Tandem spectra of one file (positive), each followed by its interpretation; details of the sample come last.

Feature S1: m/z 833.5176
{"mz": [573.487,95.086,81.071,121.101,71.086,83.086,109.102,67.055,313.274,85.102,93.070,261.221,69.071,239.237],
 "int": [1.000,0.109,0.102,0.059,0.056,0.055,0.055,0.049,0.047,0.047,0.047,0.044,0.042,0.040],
 "label": ["C37H65O4+","C7H11+","C6H9+","C9H13+","C5H11+","C6H11+","C8H13+","C5H7+","C19H37O3+","C6H13+","C7H9+","C18H29O+","C5H9+","C16H31O+"]}
Best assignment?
Likely formula C43H77O13P ([M+H]+, ion C43H78O13P+). It comes off at 433 s.

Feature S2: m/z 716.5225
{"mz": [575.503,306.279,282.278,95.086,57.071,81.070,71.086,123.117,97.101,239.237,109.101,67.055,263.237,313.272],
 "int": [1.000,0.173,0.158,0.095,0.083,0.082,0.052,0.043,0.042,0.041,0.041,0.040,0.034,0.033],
 "label": ["C37H67O4+ (C2H8NO4P lost)","C20H36NO+","C18H36NO+","C7H11+","C4H9+","C6H9+","C5H11+","C9H15+","C7H13+","C16H31O+","C8H13+","C5H7+","",""]}
What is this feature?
Lipid: PE 34:2 (C39H74NO8P, [M+H]+). It comes off at 435 s.

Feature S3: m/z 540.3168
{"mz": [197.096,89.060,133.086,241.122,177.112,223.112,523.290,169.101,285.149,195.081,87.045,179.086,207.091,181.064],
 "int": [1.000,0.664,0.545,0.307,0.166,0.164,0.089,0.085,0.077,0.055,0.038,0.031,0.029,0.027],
 "label": ["C14H13O+","C4H9O2+","C6H13O3+","C16H17O2+","C8H17O4+","C16H15O+","C28H43O9+ (NH3 lost)","C13H13+","C18H21O3+","C14H11O+","","","",""]}
Annotation?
Ion formula C28H46NO9+; adduct and structure open. It comes off at 440 s.

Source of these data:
Organism or sample type: Kummerowia striata
MS platform: Orbitrap Fusion
Study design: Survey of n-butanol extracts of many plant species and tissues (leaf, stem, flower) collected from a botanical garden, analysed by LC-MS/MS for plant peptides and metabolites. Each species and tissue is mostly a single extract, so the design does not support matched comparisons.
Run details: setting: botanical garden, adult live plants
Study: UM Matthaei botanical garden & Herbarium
Tags: Plant peptides
